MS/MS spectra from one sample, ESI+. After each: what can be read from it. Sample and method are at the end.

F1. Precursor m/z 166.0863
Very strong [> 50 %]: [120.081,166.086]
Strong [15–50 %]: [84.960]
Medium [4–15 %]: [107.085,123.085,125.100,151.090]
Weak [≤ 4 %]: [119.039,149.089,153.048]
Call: Composition C9H12NO2+; not identified further. (p = 1.00). RT = 0.7 min.
Annotated peaks: 107.085: C8H11+ | 120.081: C8H10N+ | 166.086: precursor
Ranked candidates for C9H8O2 [M+NH4]+: Cinnamic acid, O=C(O)C=Cc1ccccc1, p=25% | not listed, p=75%

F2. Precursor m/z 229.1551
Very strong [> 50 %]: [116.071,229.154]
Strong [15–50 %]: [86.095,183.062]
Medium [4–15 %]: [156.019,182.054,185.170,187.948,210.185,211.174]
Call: Likely formula C11H20N2O3 ([M+H]+, ion C11H21N2O3+). Class: Carboxylic acids and derivatives. (p = 0.94). RT = 2.0 min.
Annotated peaks: 116.071: C5H10NO2+ | 229.154: precursor
Ranked candidates for C11H20N2O3 [M+H]+: H-Ile-Pro-OH, CCC(C)C(N)C(=O)N1CCCC1C(=O)O, p=14% | Leucylproline, CC(C)CC(N)C(=O)N1CCCC1C(=O)O, p=8% | not listed, p=78%

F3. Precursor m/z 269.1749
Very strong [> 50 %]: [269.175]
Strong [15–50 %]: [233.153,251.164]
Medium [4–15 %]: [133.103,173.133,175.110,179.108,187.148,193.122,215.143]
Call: Level 3: related to the [M+H]+ ion of 14-Hydroxy-Parthenolide, C=C1C(=O)OC2C1CCC(CO)=CCCC1(C)OC21, with +H4 (+4.0313 Da). Formula C15H24O4, [M+H]+. Treat the relationship as a lead only. RT = 2.5 min.
Annotated peaks: 175.110: C12H15O+ | 187.148: C14H19+ | 193.122: C12H17O2+ | 215.143: C15H19O+ | 233.153: C15H21O2+ | 251.164: C15H23O3+ | 269.175: precursor

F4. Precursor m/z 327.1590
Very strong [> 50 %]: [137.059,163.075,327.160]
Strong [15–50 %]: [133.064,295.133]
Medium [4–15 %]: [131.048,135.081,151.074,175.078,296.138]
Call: Composition C20H23O4+; not identified further. (p = 1.00). RT = 3.3 min.
Annotated peaks: 131.048: C9H7O+ | 133.064: C9H9O+ | 135.081: C9H11O+ | 137.059: C8H9O2+ | 151.074: C9H11O2+ | 163.075: C10H11O2+ | 295.133: C19H19O3+

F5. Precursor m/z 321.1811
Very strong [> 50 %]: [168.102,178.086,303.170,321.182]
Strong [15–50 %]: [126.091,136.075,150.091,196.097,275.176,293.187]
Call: Composition C17H25N2O4+; not identified further. (p = 1.00). RT = 3.5 min.
Annotated peaks: 126.091: C7H12NO+ | 136.075: C8H10NO+ | 150.091: C9H12NO+ | 168.102: C9H14NO2+ | 178.086: C10H12NO2+ | 196.097: C10H14NO3+ | 275.176: C16H23N2O2+ | 293.187: C16H25N2O3+ | 303.170: C17H23N2O3+ | 321.182: precursor

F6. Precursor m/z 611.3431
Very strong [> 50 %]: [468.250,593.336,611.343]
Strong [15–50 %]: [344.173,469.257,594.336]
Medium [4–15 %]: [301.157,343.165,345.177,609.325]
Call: Likely formula C33H46N4O7 ([M+H]+, ion C33H47N4O7+). Class: Tetrapyrroles and derivatives. (p = 0.96). RT = 3.6 min.
Annotated peaks: 301.157: C22H21O+ | 343.165: C19H23N2O4+ | 344.173: C22H22N3O+ | 469.257: C28H37O6+ | 593.336: C33H45N4O6+ | 611.343: precursor
Ranked candidates for C33H46N4O7 [M+H]+: CCC1C(C=C2NC(Cc3[nH]c(CC4NC(=O)C(C(C)O)=C4C)c(C)c3CCC(=O)O)=C(CCC(=O)O)C2C)NC(=O)C1C, p=6% | CC=C1C(O)NC(Cc2[nH]c(C=c3[nH]c(=C(O)C4NC(=O)C(C)C4CC)c(C)c3CCC(=O)O)c(CCC(=O)O)c2C)C1C, p=6% | not listed, p=88%

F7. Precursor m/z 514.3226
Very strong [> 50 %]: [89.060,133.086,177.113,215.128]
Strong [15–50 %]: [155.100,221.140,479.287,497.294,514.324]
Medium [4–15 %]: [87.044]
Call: Composition C23H48NO11+; not identified further. (p = 0.95). RT = 3.8 min.
Annotated peaks: 87.044: C4H7O2+ | 89.060: C4H9O2+ | 133.086: C6H13O3+ | 215.128: C11H19O4+ | 221.140: C13H19NO2+• | 479.287: C23H43O10+ | 497.294: C23H45O11+ | 514.324: precursor

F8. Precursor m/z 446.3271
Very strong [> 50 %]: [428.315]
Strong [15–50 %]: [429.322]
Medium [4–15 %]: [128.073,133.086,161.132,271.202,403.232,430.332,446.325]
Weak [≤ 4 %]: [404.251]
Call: Composition C27H44NO4+; not identified further. Class: Steroids and steroid derivatives. (p = 1.00). RT = 3.9 min.
Annotated peaks: 161.132: C12H17+ | 428.315: C27H42NO3+ | 429.322: C27H43NO3+• | 446.325: precursor

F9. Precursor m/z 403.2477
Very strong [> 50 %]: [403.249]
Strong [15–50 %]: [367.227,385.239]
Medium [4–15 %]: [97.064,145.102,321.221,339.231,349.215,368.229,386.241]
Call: Likely formula C24H34O5 ([M+H]+, ion C24H35O5+). Class: Steroids and steroid derivatives. (p = 0.95). RT = 3.9 min.
Annotated peaks: 97.064: C6H9O+ | 145.102: C11H13+ | 321.221: C23H29O+ | 339.231: C23H31O2+ | 349.215: C24H29O2+ | 367.227: C24H31O3+ | 403.249: precursor

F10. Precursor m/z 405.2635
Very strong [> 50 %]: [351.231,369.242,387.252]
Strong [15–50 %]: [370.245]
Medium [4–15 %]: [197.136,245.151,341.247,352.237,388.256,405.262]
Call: Tentative: 3a-7,12-diketo-cholanic-acid (C24H36O5, [M+H]+), CC(CCC(=O)O)C1CCC2C3C(=O)CC4CC(O)CCC4(C)C3CC(=O)C12C, or a close isomer. The spectrum does not separate it from CC(CCC(=O)O)C1CCC2C3C(=O)C(=O)C4CC(O)CCC4(C)C3CCC12C. (Lipids and lipid-like molecules / Steroids and steroid derivatives). RT = 4.1 min.
Annotated peaks: 341.247: C23H33O2+ | 351.231: C24H31O2+ | 369.242: C24H33O3+ | 387.252: C24H35O4+ | 405.262: precursor

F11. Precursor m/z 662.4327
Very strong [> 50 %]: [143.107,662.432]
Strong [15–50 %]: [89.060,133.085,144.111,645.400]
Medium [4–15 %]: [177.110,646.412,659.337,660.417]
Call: Composition C30H64NO14+; not identified further. (p = 0.92). RT = 4.4 min.
Annotated peaks: 89.060: C4H9O2+ | 133.085: C6H13O3+ | 143.107: C8H15O2+ | 662.432: precursor

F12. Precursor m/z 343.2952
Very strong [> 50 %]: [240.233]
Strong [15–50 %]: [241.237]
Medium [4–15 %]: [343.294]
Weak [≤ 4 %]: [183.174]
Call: Composition C19H39N2O3+; not identified further. Class: Carboxylic acids and derivatives. (p = 1.00). RT = 4.6 min.
Annotated peaks: 240.233: C15H30NO+ | 343.294: precursor

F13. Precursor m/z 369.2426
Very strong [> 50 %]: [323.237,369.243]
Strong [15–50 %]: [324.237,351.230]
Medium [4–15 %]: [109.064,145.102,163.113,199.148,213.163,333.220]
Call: Composition C24H33O3+; not identified further. Class: Steroids and steroid derivatives. (p = 1.00). RT = 4.8 min.
Annotated peaks: 109.064: C7H9O+ | 199.148: C15H19+ | 213.163: C16H21+ | 323.237: C23H31O+ | 333.220: C24H29O+ | 351.230: C24H31O2+

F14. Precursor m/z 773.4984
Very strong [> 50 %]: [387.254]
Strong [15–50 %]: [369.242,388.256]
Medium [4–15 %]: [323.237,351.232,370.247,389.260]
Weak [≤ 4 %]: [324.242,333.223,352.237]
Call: Composition C48H69O8+; not identified further. Class: Steroids and steroid derivatives. (p = 0.93). RT = 4.8 min.
Annotated peaks: 323.237: C23H31O+ | 351.232: C24H31O2+ | 369.242: C24H33O3+ | 387.254: C24H35O4+

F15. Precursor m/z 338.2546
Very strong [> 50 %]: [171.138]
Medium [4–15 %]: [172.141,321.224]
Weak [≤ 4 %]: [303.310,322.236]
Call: Composition C16H36NO6+; not identified further. This ion alone may not settle the call. (p = 0.94). RT = 4.9 min.
Annotated peaks: 171.138: C10H19O2+

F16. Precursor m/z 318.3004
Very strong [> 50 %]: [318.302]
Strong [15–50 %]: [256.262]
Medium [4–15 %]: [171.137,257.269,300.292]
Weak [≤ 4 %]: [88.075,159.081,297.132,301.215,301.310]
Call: Composition C18H40NO3+; not identified further. (p = 0.99). RT = 4.9 min.
Annotated peaks: 88.075: C4H10NO+ | 171.137: C10H19O2+ | 256.262: C16H34NO+ | 318.302: precursor

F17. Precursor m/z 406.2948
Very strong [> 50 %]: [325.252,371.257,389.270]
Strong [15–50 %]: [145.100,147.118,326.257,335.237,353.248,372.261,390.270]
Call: Composition C24H40NO4+; not identified further. Class: Steroids and steroid derivatives. (p = 1.00). RT = 5.1 min.
Annotated peaks: 145.100: C11H13+ | 147.118: C11H15+ | 325.252: C23H33O+ | 335.237: C24H31O+ | 353.248: C24H33O2+ | 371.257: C24H35O3+ | 389.270: C24H37O4+

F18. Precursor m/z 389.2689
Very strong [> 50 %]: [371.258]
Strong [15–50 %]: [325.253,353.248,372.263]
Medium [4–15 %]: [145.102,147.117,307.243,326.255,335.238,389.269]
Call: Composition C24H37O4+; not identified further. Class: Steroids and steroid derivatives. (p = 1.00) Possibly an in-source product of F17. RT = 5.2 min.
Annotated peaks: 145.102: C11H13+ | 147.117: C11H15+ | 307.243: C23H31+ | 325.253: C23H33O+ | 335.238: C24H31O+ | 353.248: C24H33O2+ | 371.258: C24H35O3+ | 389.269: precursor

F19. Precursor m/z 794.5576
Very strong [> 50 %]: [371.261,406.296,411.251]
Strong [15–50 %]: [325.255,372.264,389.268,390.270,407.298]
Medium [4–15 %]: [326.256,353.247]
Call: Composition C48H76NO8+; not identified further. This ion alone may not settle the call. (p = 0.92). RT = 5.2 min.
Annotated peaks: 353.247: C24H33O2+ | 371.261: C27H33N+• | 389.268: C24H37O4+ | 406.296: C24H40NO4+ | 411.251: C26H35O4+

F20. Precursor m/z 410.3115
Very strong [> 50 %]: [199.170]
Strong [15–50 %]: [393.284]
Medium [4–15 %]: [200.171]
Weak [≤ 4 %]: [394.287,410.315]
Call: Likely formula C20H40O7 ([M+NH4]+, ion C20H44NO7+). Class: Fatty Acyls. (p = 0.99). RT = 5.6 min.
Annotated peaks: 199.170: C12H23O2+ | 393.284: C20H41O7+
Ranked candidates for C20H40O7 [M+NH4]+: CCCCCCCCCC(=O)OCCOCCOCCOCCOCCO, p=41% | not listed, p=59%

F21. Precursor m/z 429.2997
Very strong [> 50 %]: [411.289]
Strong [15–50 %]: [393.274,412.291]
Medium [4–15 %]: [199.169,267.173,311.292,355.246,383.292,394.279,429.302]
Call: Composition C27H41O4+; not identified further. (p = 0.94). RT = 5.7 min.
Annotated peaks: 199.169: C12H23O2+ | 267.173: C19H23O+ | 383.292: C26H39O2+ | 411.289: C27H39O3+

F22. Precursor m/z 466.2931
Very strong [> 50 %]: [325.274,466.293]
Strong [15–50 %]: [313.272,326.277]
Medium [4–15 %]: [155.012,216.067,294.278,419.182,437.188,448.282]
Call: Fragments are those of a lysophosphatidylethanolamine. Mass fits LPE 17:1, C22H44NO7P, as [M+H]+. RT = 5.8 min.
Annotated peaks: 294.278: C19H36NO+ | 313.272: C19H37O3+ | 325.274: C20H37O3+ | 448.282: C22H43NO6P+ | 466.293: precursor

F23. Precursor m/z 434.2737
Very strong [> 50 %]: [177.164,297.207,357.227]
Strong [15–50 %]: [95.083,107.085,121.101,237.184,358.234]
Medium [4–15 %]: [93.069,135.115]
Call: Likely formula C21H36O8 ([M+NH4]+, ion C21H40NO8+). Class: Carboxylic acids and derivatives. (p = 0.99). RT = 5.8 min.
Annotated peaks: 93.069: C7H9+ | 107.085: C8H11+ | 121.101: C9H13+ | 177.164: C13H21+ | 237.184: C15H25O2+ | 297.207: C17H29O4+ | 357.227: C19H33O6+
Ranked candidates for C21H36O8 [M+NH4]+: [7-acetyloxy-4,4-bis(3-acetyloxypropyl)heptyl] acetate, CC(=O)OCCCC(CCCOC(C)=O)(CCCOC(C)=O)CCCOC(C)=O, p=8% | [(2S,3S,4R)-2,3,4-triacetyloxytridecyl] acetate, CCCCCCCCCC(OC(C)=O)C(OC(C)=O)C(COC(C)=O)OC(C)=O, p=5% | not listed, p=87%

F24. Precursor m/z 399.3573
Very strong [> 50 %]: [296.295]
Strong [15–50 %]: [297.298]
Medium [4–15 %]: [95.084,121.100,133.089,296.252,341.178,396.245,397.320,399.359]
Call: Likely formula C23H46N2O3 ([M+H]+, ion C23H47N2O3+). Class: Carboxylic acids and derivatives. (p = 0.98). RT = 5.8 min.
Annotated peaks: 121.100: C9H13+ | 296.295: C19H38NO+ | 399.359: precursor
Ranked candidates for C23H46N2O3 [M+H]+: pendecamaine, CCCCCCCCCCCCCCCC(=O)NCCC[N+](C)(C)CC(=O)[O-], p=49% | not listed, p=51%

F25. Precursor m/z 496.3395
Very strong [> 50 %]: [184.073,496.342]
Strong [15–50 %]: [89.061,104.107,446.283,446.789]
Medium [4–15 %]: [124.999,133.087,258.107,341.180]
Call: Composition C24H51NO7P+; not identified further. Class: Glycerophospholipids. (p = 1.00). RT = 5.9 min.
Annotated peaks: 104.107: C5H14NO+ | 124.999: C2H6O4P+ | 184.073: C5H15NO4P+ | 496.342: precursor

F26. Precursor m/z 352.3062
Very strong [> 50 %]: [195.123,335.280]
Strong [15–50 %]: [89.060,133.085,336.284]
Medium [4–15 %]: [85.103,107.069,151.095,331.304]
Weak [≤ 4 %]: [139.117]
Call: Likely formula C18H38O5 ([M+NH4]+, ion C18H42NO5+). Class: Organooxygen compounds. (p = 0.93). RT = 5.9 min.
Annotated peaks: 107.069: C4H11O3+ | 195.123: C8H19O5+ | 335.280: C18H39O5+
Ranked candidates for C18H38O5 [M+NH4]+: 2-[2-[2-(2-decoxyethoxy)ethoxy]ethoxy]ethanol, CCCCCCCCCCOCCOCCOCCOCCO, p=37% | 2-[2-[2-[2-(8-methylnonoxy)ethoxy]ethoxy]ethoxy]ethanol, CC(C)CCCCCCCOCCOCCOCCOCCO, p=5% | not listed, p=58%

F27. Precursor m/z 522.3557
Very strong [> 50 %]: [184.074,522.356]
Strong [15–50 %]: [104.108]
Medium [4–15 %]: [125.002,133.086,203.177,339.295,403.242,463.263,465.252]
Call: Fragments are those of a lysophosphatidylcholine. Mass fits LPC 18:1, C26H52NO7P, as [M+H]+. RT = 6.0 min

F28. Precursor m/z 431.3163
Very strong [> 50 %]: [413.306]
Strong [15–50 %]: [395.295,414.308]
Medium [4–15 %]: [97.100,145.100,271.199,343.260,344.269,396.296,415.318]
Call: Composition C27H43O4+; not identified further. Class: Steroids and steroid derivatives. (p = 0.98). RT = 6.1 min.
Annotated peaks: 145.100: C11H13+ | 395.295: C27H39O2+ | 413.306: C27H41O3+

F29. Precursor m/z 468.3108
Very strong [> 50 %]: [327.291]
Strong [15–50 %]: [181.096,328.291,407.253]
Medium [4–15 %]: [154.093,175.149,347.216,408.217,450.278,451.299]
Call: lysophosphatidylethanolamine; LPE 17:0; C22H46NO7P; [M+H]+. RT = 6.1 min.
Annotated peaks: 407.253: C20H40O6P+

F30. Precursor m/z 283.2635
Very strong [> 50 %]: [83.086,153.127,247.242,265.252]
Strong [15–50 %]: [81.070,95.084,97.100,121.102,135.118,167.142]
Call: Composition C18H35O2+; not identified further. (p = 1.00). RT = 6.5 min.
Annotated peaks: 81.070: C6H9+ | 83.086: C6H11+ | 97.100: C7H13+ | 121.102: C9H13+ | 153.127: C10H17O+ | 167.142: C11H19O+ | 247.242: C18H31+ | 265.252: C18H33O+

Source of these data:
Organism or sample type: Homo sapiens
Mass spectrometer: maXis
Study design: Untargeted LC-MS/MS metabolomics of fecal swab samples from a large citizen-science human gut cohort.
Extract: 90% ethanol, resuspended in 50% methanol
Material: feces
Title: AmericanGut3K dataset
MassIVE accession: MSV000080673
